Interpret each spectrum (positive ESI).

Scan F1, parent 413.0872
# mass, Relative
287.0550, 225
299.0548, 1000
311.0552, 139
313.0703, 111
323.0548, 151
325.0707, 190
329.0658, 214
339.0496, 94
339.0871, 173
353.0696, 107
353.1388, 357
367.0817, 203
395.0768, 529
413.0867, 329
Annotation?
Ion formula C21H17O9+; adduct and structure open. Estimated probability 0.99. Elutes at 533 s.
Fragment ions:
413.0867 = precursor
395.0768 = C21H15O8+ (loss of H2O)
367.0817 = C20H15O7+ (loss of CH2O2)
339.0871 = C19H15O6+ (loss of C2H2O3)
339.0496 = C18H11O7+ (loss of C3H6O2)
329.0658 = C17H13O7+ (loss of C4H4O2)
325.0707 = C18H13O6+ (loss of C3H4O3)
323.0548 = C18H11O6+ (loss of C3H6O3)
313.0703 = C17H13O6+
311.0552 = C17H11O6+
299.0548 = C16H11O6+
287.0550 = C15H11O6+

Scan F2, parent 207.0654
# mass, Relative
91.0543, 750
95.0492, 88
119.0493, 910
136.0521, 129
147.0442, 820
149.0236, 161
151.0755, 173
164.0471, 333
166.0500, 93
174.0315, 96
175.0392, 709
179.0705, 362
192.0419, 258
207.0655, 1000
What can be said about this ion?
Ion formula C11H11O4+; adduct and structure open. Likely class: Cinnamic acids and derivatives. Estimated probability 1.00. Elutes at 534 s.
Fragment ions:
207.0655 = precursor
192.0419 = C10H8O4+•
179.0705 = C10H11O3+ (loss of CO)
175.0392 = C10H7O3+ (loss of CH4O)
174.0315 = C10H6O3+•
164.0471 = C9H8O3+•
151.0755 = C9H11O2+ (loss of C2O2)
149.0236 = C8H5O3+ (loss of C3H6O)
147.0442 = C9H7O2+ (loss of C2H4O2)
136.0521 = C8H8O2+•
119.0493 = C8H7O+ (loss of C3H4O3)
95.0492 = C6H7O+
91.0543 = C7H7+

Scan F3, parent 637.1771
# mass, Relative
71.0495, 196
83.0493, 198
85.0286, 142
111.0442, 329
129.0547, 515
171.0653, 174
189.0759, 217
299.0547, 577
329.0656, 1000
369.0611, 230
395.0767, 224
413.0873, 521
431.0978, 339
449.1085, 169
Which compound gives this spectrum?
Likely formula C29H32O16 ([M+H]+, ion C29H33O16+). Likely class: Flavonoids. Estimated probability 0.98. Elutes at 535 s.
Fragment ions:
449.1085 = C21H21O11+
431.0978 = C21H19O10+
413.0873 = C21H17O9+
395.0767 = C21H15O8+
369.0611 = C19H13O8+
329.0656 = C17H13O7+
299.0547 = C16H11O6+
189.0759 = C8H13O5+
171.0653 = C8H11O4+
129.0547 = C6H9O3+
111.0442 = C6H7O2+
85.0286 = C4H5O2+
83.0493 = C5H7O+
71.0495 = C4H7O+

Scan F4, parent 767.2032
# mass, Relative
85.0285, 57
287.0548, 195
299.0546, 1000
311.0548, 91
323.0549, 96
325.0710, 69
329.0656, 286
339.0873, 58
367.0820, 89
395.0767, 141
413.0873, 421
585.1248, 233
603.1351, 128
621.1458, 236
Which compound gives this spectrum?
Likely formula C34H38O20 ([M+H]+, ion C34H39O20+). Estimated probability 0.94. Elutes at 536 s.
Fragment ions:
621.1458 = C28H29O16+
603.1351 = C28H27O15+
585.1248 = C28H25O14+
413.0873 = C21H17O9+
395.0767 = C21H15O8+
367.0820 = C20H15O7+
339.0873 = C19H15O6+
329.0656 = C17H13O7+
325.0710 = C18H13O6+
323.0549 = C18H11O6+
311.0548 = C17H11O6+
299.0546 = C16H11O6+
287.0548 = C15H11O6+
85.0285 = C4H5O2+

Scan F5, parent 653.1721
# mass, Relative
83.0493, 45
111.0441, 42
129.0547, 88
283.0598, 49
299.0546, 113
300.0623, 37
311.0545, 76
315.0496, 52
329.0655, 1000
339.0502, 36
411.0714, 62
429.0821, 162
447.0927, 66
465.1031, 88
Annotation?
Likely formula C29H32O17 ([M+H]+, ion C29H33O17+). Estimated probability 0.99. Elutes at 536 s.
Fragment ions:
465.1031 = C21H21O12+
447.0927 = C21H19O11+
429.0821 = C21H17O10+
411.0714 = C21H15O9+
329.0655 = C17H13O7+
315.0496 = C16H11O7+
311.0545 = C17H11O6+
299.0546 = C16H11O6+
283.0598 = C16H11O5+
129.0547 = C6H9O3+
111.0441 = C6H7O2+
83.0493 = C5H7O+

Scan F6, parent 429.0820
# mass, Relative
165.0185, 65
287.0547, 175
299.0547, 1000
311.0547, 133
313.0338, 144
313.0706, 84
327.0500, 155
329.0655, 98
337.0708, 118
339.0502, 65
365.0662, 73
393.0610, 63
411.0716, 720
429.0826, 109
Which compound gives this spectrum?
Ion formula C21H17O10+; adduct and structure open. Likely class: Flavonoids. Estimated probability 1.00. Elutes at 537 s.
Fragment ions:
429.0826 = precursor
411.0716 = C21H15O9+ (loss of H2O)
393.0610 = C21H13O8+ (loss of 2 H2O)
365.0662 = C20H13O7+ (loss of CH2O2 + H2O)
339.0502 = C18H11O7+ (loss of C3H6O3)
337.0708 = C19H13O6+ (loss of C2H4O4)
329.0655 = C17H13O7+
327.0500 = C17H11O7+
313.0706 = C17H13O6+
313.0338 = C16H9O7+
311.0547 = C17H11O6+
299.0547 = C16H11O6+
287.0547 = C15H11O6+
165.0185 = C8H5O4+

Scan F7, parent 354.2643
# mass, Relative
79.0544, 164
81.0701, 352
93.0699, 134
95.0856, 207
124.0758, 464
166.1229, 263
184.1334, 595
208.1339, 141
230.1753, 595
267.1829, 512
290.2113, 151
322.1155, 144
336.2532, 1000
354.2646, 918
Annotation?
Ion formula C20H36NO4+; adduct and structure open. Estimated probability 1.00. Elutes at 537 s.
Fragment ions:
354.2646 = precursor
336.2532 = C20H34NO3+ (loss of H2O)
290.2113 = C18H28NO2+ (loss of C2H8O2)
267.1829 = C15H25NO3+•
230.1753 = C12H24NO3+
208.1339 = C12H18NO2+
184.1334 = C10H18NO2+
166.1229 = C10H16NO+
124.0758 = C7H10NO+
95.0856 = C7H11+
93.0699 = C7H9+
81.0701 = C6H9+
79.0544 = C6H7+

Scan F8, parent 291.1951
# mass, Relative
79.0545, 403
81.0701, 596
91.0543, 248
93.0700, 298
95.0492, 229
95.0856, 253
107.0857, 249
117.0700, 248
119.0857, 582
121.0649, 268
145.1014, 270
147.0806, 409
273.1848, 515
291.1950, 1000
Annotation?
Ion formula C18H27O3+; adduct and structure open. Estimated probability 1.00. Elutes at 538 s.
Fragment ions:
291.1950 = precursor
273.1848 = C18H25O2+ (loss of H2O)
147.0806 = C10H11O+
145.1014 = C11H13+
121.0649 = C8H9O+
119.0857 = C9H11+
117.0700 = C9H9+
107.0857 = C8H11+
95.0856 = C7H11+
95.0492 = C6H7O+
93.0700 = C7H9+
91.0543 = C7H7+
81.0701 = C6H9+
79.0545 = C6H7+

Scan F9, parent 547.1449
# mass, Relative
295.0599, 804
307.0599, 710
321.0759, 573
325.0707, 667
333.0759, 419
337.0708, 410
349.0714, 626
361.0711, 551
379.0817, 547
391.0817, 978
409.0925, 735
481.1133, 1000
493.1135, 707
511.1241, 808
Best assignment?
Ion formula C26H27O13+; adduct and structure open. Estimated probability 1.00. Elutes at 538 s.
Ranked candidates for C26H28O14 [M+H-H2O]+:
Schaftoside, O=c1cc(-c2ccc(O)cc2)oc2c(C3OCC(O)C(O)C3O)c(O)c(C3OC(CO)C(O)C(O)C3O)c(O)c12: 0.15
Isoschaftoside, O=c1cc(-c2ccc(O)cc2)oc2c(C3OC(CO)C(O)C(O)C3O)c(O)c(C3OCC(O)C(O)C3O)c(O)c12: 0.06
Apigenin 6-C-glucoside 8-C-arabinoside, O=c1cc(-c2ccc(O)cc2)oc2c(C3OC(CO)C(O)C3O)c(O)c(C3OC(CO)C(O)C(O)C3O)c(O)c12: 0.04
none of these: 0.75
Fragment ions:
511.1241 = C26H23O11+ (loss of 2 H2O)
493.1135 = C26H21O10+ (loss of 3 H2O)
481.1133 = C25H21O10+ (loss of CH6O3)
409.0925 = C22H17O8+
379.0817 = C21H15O7+
349.0714 = C20H13O6+
337.0708 = C19H13O6+
333.0759 = C20H13O5+
325.0707 = C18H13O6+
321.0759 = C19H13O5+
307.0599 = C18H11O5+
295.0599 = C17H11O5+

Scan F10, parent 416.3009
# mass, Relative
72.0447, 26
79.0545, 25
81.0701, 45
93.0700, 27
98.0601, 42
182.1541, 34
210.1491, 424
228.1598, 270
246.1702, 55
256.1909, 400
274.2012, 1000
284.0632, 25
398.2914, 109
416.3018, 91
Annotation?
Tentative composition C22H42NO6+. Estimated probability 0.63. Elutes at 538 s.
Fragment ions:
416.3018 = precursor
398.2914 = C22H40NO5+ (loss of H2O)
274.2012 = C14H28NO4+
256.1909 = C14H26NO3+
246.1702 = C12H24NO4+
228.1598 = C12H22NO3+
210.1491 = C12H20NO2+
98.0601 = C5H8NO+
81.0701 = C6H9+

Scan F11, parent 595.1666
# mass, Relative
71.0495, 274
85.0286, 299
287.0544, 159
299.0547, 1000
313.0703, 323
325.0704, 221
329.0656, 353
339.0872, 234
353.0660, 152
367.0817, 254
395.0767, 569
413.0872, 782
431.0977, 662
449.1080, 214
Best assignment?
Ion formula C27H31O15+; adduct and structure open. Estimated probability 1.00. Elutes at 540 s.
Fragment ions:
449.1080 = C21H21O11+
431.0977 = C21H19O10+
413.0872 = C21H17O9+
367.0817 = C20H15O7+
353.0660 = C19H13O7+
339.0872 = C19H15O6+
329.0656 = C17H13O7+
325.0704 = C18H13O6+
313.0703 = C17H13O6+
299.0547 = C16H11O6+
287.0544 = C15H11O6+
85.0286 = C4H5O2+
71.0495 = C4H7O+

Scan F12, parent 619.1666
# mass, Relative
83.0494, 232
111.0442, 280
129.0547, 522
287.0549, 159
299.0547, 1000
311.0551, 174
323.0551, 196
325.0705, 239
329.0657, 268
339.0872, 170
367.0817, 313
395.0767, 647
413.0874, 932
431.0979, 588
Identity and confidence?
Likely formula C29H30O15 ([M+H]+, ion C29H31O15+). Estimated probability 0.96. Elutes at 540 s.
Ranked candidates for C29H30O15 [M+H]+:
CC(=O)OC1C(O)C(C)OC(OC2C(=O)C(O)C(C)OC2c2c(O)cc3oc(-c4ccc(O)c(O)c4)cc(=O)c3c2O)C1O (in silico): 0.12
CC(=O)OC1C(C)OC(OC2C(=O)C(O)C(C)OC2c2c(O)cc3oc(-c4ccc(O)c(O)c4)cc(=O)c3c2O)C(O)C1O (in silico): 0.03
none of these: 0.85
Fragment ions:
431.0979 = C21H19O10+
413.0874 = C21H17O9+
395.0767 = C21H15O8+
367.0817 = C20H15O7+
339.0872 = C19H15O6+
329.0657 = C17H13O7+
325.0705 = C18H13O6+
323.0551 = C18H11O6+
311.0551 = C17H11O6+
299.0547 = C16H11O6+
287.0549 = C15H11O6+
129.0547 = C6H9O3+
111.0442 = C6H7O2+
83.0494 = C5H7O+

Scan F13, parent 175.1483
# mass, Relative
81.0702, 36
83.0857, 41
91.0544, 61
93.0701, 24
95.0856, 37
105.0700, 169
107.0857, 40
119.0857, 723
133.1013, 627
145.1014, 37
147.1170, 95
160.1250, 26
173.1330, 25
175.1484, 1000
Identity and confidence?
Ion formula C13H19+; adduct and structure open. Estimated probability 1.00. Elutes at 540 s.
Ranked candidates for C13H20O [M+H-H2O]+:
2,5,5-trimethyl-1,3,6,7-tetrahydronaphthalen-2-ol, CC1(O)CC=C2C(=CCCC2(C)C)C1: 0.12
CC1=CC2=CC(O)CC(C)(C)C2CC1 (in silico): 0.03
none of these: 0.85
Fragment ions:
175.1484 = precursor
147.1170 = C11H15+ (loss of C2H4)
145.1014 = C11H13+ (loss of C2H6)
133.1013 = C10H13+ (loss of C3H6)
119.0857 = C9H11+ (loss of C4H8)
107.0857 = C8H11+ (loss of C5H8)
105.0700 = C8H9+ (loss of C5H10)
95.0856 = C7H11+ (loss of C6H8)
91.0544 = C7H7+ (loss of C6H12)
83.0857 = C6H11+ (loss of C7H8)
81.0702 = C6H9+ (loss of C7H10)

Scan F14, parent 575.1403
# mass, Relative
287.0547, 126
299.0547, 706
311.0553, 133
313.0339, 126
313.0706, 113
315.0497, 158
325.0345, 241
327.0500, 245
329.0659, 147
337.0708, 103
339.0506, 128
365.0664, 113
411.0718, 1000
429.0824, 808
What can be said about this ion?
Likely formula C27H26O14 ([M+H]+, ion C27H27O14+). Likely class: Flavonoids. Estimated probability 0.98. Elutes at 542 s.
Fragment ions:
429.0824 = C21H17O10+
411.0718 = C21H15O9+
365.0664 = C20H13O7+
339.0506 = C18H11O7+
337.0708 = C19H13O6+
329.0659 = C17H13O7+
327.0500 = C17H11O7+
325.0345 = C17H9O7+
315.0497 = C16H11O7+
313.0706 = C17H13O6+
313.0339 = C16H9O7+
311.0553 = C17H11O6+
299.0547 = C16H11O6+
287.0547 = C15H11O6+

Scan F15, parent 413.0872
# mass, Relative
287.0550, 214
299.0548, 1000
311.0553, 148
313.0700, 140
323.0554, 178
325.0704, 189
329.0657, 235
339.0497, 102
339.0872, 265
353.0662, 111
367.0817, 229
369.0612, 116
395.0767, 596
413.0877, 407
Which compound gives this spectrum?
Ion formula C21H17O9+; adduct and structure open. Possibly formed in the source. Estimated probability 0.99. Elutes at 543 s.
Fragment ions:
413.0877 = precursor
395.0767 = C21H15O8+ (loss of H2O)
369.0612 = C19H13O8+ (loss of C2H4O)
367.0817 = C20H15O7+ (loss of CH2O2)
353.0662 = C19H13O7+ (loss of C2H4O2)
339.0872 = C19H15O6+ (loss of C2H2O3)
339.0497 = C18H11O7+ (loss of C3H6O2)
329.0657 = C17H13O7+ (loss of C4H4O2)
325.0704 = C18H13O6+ (loss of C3H4O3)
323.0554 = C18H11O6+ (loss of C3H6O3)
313.0700 = C17H13O6+
311.0553 = C17H11O6+
299.0548 = C16H11O6+
287.0550 = C15H11O6+

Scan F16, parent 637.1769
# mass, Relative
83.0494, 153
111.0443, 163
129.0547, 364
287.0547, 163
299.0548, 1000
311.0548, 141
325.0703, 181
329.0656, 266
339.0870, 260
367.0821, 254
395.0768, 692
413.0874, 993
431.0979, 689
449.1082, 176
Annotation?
Likely formula C29H32O16 ([M+H]+, ion C29H33O16+). Estimated probability 0.99. Elutes at 544 s.
Fragment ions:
449.1082 = C21H21O11+
431.0979 = C21H19O10+
413.0874 = C21H17O9+
395.0768 = C21H15O8+
367.0821 = C20H15O7+
339.0870 = C19H15O6+
329.0656 = C17H13O7+
325.0703 = C18H13O6+
311.0548 = C17H11O6+
299.0548 = C16H11O6+
287.0547 = C15H11O6+
129.0547 = C6H9O3+
111.0443 = C6H7O2+
83.0494 = C5H7O+

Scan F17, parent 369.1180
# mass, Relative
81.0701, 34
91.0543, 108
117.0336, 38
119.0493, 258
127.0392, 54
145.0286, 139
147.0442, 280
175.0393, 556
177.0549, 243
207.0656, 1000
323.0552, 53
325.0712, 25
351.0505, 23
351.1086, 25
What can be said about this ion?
Ion formula C17H21O9+; adduct and structure open. Estimated probability 1.00. Elutes at 544 s.
Fragment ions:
207.0656 = C11H11O4+
177.0549 = C10H9O3+
175.0393 = C10H7O3+
147.0442 = C9H7O2+
145.0286 = C9H5O2+
127.0392 = C6H7O3+
119.0493 = C8H7O+
91.0543 = C7H7+

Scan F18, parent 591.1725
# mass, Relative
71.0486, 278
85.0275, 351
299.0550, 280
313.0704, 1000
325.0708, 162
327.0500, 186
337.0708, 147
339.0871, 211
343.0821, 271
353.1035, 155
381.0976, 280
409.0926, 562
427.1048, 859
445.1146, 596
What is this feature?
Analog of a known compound (CC1OC(c2c(O)cc3oc(-c4ccc(O)cc4)cc(=O)c3c2O)C(OC2OC(C)C(O)C(O)C2O)C(O)C1=O); mass difference +30.0106, +CH2O. Likely C28H30O14, observed as [M+H]+. The scaffold is a hypothesis. Elutes at 550 s.
Fragment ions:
445.1146 = C22H21O10+
427.1048 = C22H19O9+
409.0926 = C22H17O8+
381.0976 = C21H17O7+
353.1035 = C20H17O6+
343.0821 = C18H15O7+
339.0871 = C19H15O6+
337.0708 = C19H13O6+
327.0500 = C17H11O7+
325.0708 = C18H13O6+
313.0704 = C17H13O6+
299.0550 = C16H11O6+
71.0486 = C4H7O+

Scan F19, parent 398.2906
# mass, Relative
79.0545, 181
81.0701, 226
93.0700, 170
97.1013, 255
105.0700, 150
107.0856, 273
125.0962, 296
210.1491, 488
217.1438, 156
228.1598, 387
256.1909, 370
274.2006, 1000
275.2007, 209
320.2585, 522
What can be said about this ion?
Likely formula C22H39NO5 ([M+H]+, ion C22H40NO5+). Estimated probability 0.82. Elutes at 551 s.
Fragment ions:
320.2585 = C20H34NO2+ (loss of C2H6O3)
274.2006 = C14H28NO4+
256.1909 = C14H26NO3+
228.1598 = C12H22NO3+
217.1438 = C11H21O4+
210.1491 = C12H20NO2+
125.0962 = C8H13O+
107.0856 = C8H11+
105.0700 = C8H9+
97.1013 = C7H13+
93.0700 = C7H9+
81.0701 = C6H9+
79.0545 = C6H7+

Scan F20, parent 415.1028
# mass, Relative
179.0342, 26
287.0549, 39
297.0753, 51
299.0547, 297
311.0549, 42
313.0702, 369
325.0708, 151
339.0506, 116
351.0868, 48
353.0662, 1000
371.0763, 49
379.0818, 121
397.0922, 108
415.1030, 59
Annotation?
Ion formula C21H19O9+; adduct and structure open. Likely class: Flavonoids. Estimated probability 1.00. Elutes at 552 s.
Fragment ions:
415.1030 = precursor
397.0922 = C21H17O8+ (loss of H2O)
379.0818 = C21H15O7+ (loss of 2 H2O)
371.0763 = C19H15O8+ (loss of C2H4O)
353.0662 = C19H13O7+ (loss of C2H6O2)
351.0868 = C20H15O6+ (loss of CH2O2 + H2O)
339.0506 = C18H11O7+ (loss of C3H8O2)
325.0708 = C18H13O6+ (loss of C3H6O3)
313.0702 = C17H13O6+
311.0549 = C17H11O6+
299.0547 = C16H11O6+
297.0753 = C17H13O5+

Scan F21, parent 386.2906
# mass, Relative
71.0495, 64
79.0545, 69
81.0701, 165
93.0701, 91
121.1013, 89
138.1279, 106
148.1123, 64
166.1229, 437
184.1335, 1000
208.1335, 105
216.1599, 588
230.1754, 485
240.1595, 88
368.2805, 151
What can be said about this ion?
Likely formula C21H39NO5 ([M+H]+, ion C21H40NO5+). Estimated probability 0.96. Elutes at 552 s.
Fragment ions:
368.2805 = C21H38NO4+ (loss of H2O)
240.1595 = C13H22NO3+
230.1754 = C12H24NO3+
216.1599 = C11H22NO3+
208.1335 = C12H18NO2+
184.1335 = C10H18NO2+
166.1229 = C10H16NO+
148.1123 = C10H14N+
138.1279 = C9H16N+
121.1013 = C9H13+
93.0701 = C7H9+
81.0701 = C6H9+
79.0545 = C6H7+
71.0495 = C4H7O+

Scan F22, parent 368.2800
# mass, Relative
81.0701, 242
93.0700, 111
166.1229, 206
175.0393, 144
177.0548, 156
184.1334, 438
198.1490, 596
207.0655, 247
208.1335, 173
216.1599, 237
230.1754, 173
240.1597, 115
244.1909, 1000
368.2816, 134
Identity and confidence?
Tentative composition C21H38NO4+. Estimated probability 0.78. Elutes at 553 s.
Fragment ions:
368.2816 = precursor
244.1909 = C13H26NO3+
240.1597 = C13H22NO3+
230.1754 = C12H24NO3+
216.1599 = C11H22NO3+
208.1335 = C12H18NO2+
198.1490 = C11H20NO2+
184.1334 = C10H18NO2+
177.0548 = C10H9O3+
166.1229 = C10H16NO+
93.0700 = C7H9+
81.0701 = C6H9+

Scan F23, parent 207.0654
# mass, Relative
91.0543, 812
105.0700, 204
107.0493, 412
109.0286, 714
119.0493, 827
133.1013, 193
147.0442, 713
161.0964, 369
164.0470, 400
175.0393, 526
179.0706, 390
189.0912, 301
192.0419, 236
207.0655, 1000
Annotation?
Ion formula C11H11O4+; adduct and structure open. Estimated probability 0.99. Elutes at 556 s.
Fragment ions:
207.0655 = precursor
192.0419 = C10H8O4+•
179.0706 = C10H11O3+ (loss of CO)
175.0393 = C10H7O3+ (loss of CH4O)
164.0470 = C9H8O3+•
147.0442 = C9H7O2+ (loss of C2H4O2)
119.0493 = C8H7O+ (loss of C3H4O3)
109.0286 = C6H5O2+ (loss of C5H6O2)
107.0493 = C7H7O+
105.0700 = C8H9+
91.0543 = C7H7+

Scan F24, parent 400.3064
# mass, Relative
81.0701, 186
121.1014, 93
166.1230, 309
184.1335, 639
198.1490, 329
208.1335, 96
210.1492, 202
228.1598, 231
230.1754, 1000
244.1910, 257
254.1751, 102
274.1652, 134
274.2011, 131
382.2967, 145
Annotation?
Likely formula C22H41NO5 ([M+H]+, ion C22H42NO5+). Estimated probability 0.75. Elutes at 557 s.
Fragment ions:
382.2967 = C22H40NO4+ (loss of H2O)
274.2011 = C14H28NO4+
274.1652 = C13H24NO5+
254.1751 = C14H24NO3+
244.1910 = C13H26NO3+
230.1754 = C12H24NO3+
228.1598 = C12H22NO3+
210.1492 = C12H20NO2+
208.1335 = C12H18NO2+
198.1490 = C11H20NO2+
184.1335 = C10H18NO2+
166.1230 = C10H16NO+
121.1014 = C9H13+
81.0701 = C6H9+

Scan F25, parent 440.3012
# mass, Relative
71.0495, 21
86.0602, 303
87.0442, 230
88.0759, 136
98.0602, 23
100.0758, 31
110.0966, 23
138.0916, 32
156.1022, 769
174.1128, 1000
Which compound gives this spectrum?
Tentative composition C24H42NO6+. Estimated probability 0.81. Elutes at 557 s.
Fragment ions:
174.1128 = C8H16NO3+
156.1022 = C8H14NO2+
88.0759 = C4H10NO+
87.0442 = C4H7O2+
86.0602 = C4H8NO+

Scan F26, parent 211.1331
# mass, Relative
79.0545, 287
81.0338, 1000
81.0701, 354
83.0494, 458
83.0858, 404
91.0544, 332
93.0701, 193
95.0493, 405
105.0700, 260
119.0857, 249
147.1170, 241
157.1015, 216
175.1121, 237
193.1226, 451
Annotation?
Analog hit: Brassylic acid | O=C(O)CCCCCCCCCCCC(=O)O | [M+H-H2O]+ | delta -16.0313 | -CH4. Ion formula C12H19O3+. The formula is firmer than the structure. Elutes at 558 s.
Fragment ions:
193.1226 = C12H17O2+ (loss of H2O)
175.1121 = C12H15O+ (loss of 2 H2O)
157.1015 = C12H13+ (loss of 3 H2O)
147.1170 = C11H15+ (loss of CH2O2 + H2O)
119.0857 = C9H11+ (loss of C3H8O3)
105.0700 = C8H9+
95.0493 = C6H7O+
93.0701 = C7H9+
91.0544 = C7H7+
83.0858 = C6H11+
83.0494 = C5H7O+
81.0701 = C6H9+
81.0338 = C5H5O+
79.0545 = C6H7+

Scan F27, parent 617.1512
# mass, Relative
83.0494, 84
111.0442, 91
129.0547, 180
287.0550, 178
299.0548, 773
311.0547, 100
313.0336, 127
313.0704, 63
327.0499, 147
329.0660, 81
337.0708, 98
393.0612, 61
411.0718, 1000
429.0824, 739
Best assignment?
Likely formula C29H28O15 ([M+H]+, ion C29H29O15+). Estimated probability 0.96. Elutes at 558 s.
Fragment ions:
429.0824 = C21H17O10+
411.0718 = C21H15O9+
393.0612 = C21H13O8+
337.0708 = C19H13O6+
329.0660 = C17H13O7+
327.0499 = C17H11O7+
313.0704 = C17H13O6+
313.0336 = C16H9O7+
311.0547 = C17H11O6+
299.0548 = C16H11O6+
287.0550 = C15H11O6+
129.0547 = C6H9O3+
111.0442 = C6H7O2+
83.0494 = C5H7O+

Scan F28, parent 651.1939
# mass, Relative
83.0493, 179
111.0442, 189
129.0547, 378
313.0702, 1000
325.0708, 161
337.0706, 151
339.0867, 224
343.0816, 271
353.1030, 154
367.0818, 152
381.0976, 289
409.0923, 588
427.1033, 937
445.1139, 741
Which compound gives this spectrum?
Likely formula C30H34O16 ([M+H]+, ion C30H35O16+). Estimated probability 0.98. Elutes at 559 s.
Fragment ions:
445.1139 = C22H21O10+
427.1033 = C22H19O9+
409.0923 = C22H17O8+
381.0976 = C21H17O7+
367.0818 = C20H15O7+
353.1030 = C20H17O6+
343.0816 = C18H15O7+
339.0867 = C19H15O6+
337.0706 = C19H13O6+
325.0708 = C18H13O6+
313.0702 = C17H13O6+
129.0547 = C6H9O3+
111.0442 = C6H7O2+
83.0493 = C5H7O+

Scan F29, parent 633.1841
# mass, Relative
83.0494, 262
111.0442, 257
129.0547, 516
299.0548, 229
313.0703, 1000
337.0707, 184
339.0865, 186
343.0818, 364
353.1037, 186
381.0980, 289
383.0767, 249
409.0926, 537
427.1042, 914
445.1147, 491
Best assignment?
Likely formula C30H32O15 ([M+H]+, ion C30H33O15+). Likely class: Flavonoids. Estimated probability 0.98. Elutes at 561 s.
Fragment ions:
445.1147 = C22H21O10+
427.1042 = C22H19O9+
409.0926 = C22H17O8+
383.0767 = C20H15O8+
381.0980 = C21H17O7+
353.1037 = C20H17O6+
343.0818 = C18H15O7+
339.0865 = C19H15O6+
337.0707 = C19H13O6+
313.0703 = C17H13O6+
299.0548 = C16H11O6+
129.0547 = C6H9O3+
111.0442 = C6H7O2+
83.0494 = C5H7O+

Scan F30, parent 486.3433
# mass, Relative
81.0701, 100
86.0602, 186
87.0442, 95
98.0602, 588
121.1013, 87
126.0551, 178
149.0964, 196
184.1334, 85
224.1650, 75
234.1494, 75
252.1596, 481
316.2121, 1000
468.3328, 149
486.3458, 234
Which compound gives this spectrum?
Ion formula C26H48NO7+; adduct and structure open. Estimated probability 0.99. Elutes at 561 s.
Fragment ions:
486.3458 = precursor
468.3328 = C26H46NO6+ (loss of H2O)
316.2121 = C16H30NO5+
252.1596 = C14H22NO3+
234.1494 = C14H20NO2+
224.1650 = C13H22NO2+
184.1334 = C10H18NO2+
149.0964 = C10H13O+
126.0551 = C6H8NO2+
121.1013 = C9H13+
98.0602 = C5H8NO+
87.0442 = C4H7O2+
86.0602 = C4H8NO+
81.0701 = C6H9+

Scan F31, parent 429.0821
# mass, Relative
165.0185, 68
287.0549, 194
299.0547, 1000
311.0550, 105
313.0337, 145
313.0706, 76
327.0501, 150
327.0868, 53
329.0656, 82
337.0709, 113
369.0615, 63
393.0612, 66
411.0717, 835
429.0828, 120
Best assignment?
Ion formula C21H17O10+; adduct and structure open. Likely class: Flavonoids. Estimated probability 1.00. Elutes at 562 s.
Fragment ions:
429.0828 = precursor
411.0717 = C21H15O9+ (loss of H2O)
393.0612 = C21H13O8+ (loss of 2 H2O)
369.0615 = C19H13O8+ (loss of C2H4O2)
337.0709 = C19H13O6+ (loss of C2H4O4)
329.0656 = C17H13O7+
327.0868 = C18H15O6+
327.0501 = C17H11O7+
313.0706 = C17H13O6+
313.0337 = C16H9O7+
311.0550 = C17H11O6+
299.0547 = C16H11O6+
287.0549 = C15H11O6+
165.0185 = C8H5O4+

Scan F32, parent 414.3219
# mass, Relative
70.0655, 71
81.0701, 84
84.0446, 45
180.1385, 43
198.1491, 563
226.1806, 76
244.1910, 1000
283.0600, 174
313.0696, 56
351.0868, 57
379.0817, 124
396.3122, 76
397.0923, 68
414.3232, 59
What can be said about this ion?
Ion formula C23H44NO5+; adduct and structure open. Estimated probability 1.00. Elutes at 562 s.
Fragment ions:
414.3232 = precursor
396.3122 = C23H42NO4+ (loss of H2O)
244.1910 = C13H26NO3+
226.1806 = C13H24NO2+
198.1491 = C11H20NO2+
180.1385 = C11H18NO+
84.0446 = C4H6NO+
81.0701 = C6H9+
70.0655 = C4H8N+

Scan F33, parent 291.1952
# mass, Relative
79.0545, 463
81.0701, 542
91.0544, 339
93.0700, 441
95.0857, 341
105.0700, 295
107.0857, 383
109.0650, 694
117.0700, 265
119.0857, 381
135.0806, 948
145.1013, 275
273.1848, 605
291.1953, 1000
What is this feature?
Ion formula C18H27O3+; adduct and structure open. Estimated probability 1.00. Elutes at 562 s.
Fragment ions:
291.1953 = precursor
273.1848 = C18H25O2+ (loss of H2O)
145.1013 = C11H13+
135.0806 = C9H11O+
119.0857 = C9H11+
117.0700 = C9H9+
109.0650 = C7H9O+
107.0857 = C8H11+
105.0700 = C8H9+
95.0857 = C7H11+
93.0700 = C7H9+
91.0544 = C7H7+
81.0701 = C6H9+
79.0545 = C6H7+

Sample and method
Organism listed for the study: Solanum lycopersicum
Mass spectrometer: Q Exactive
Sample metadata: extract: methanol-water (1:1); method: Scherzo column, positive ESI, Q Exactive
Project: Tomato Endophyte Positive Mode
Keywords: Tomato, Endophyte
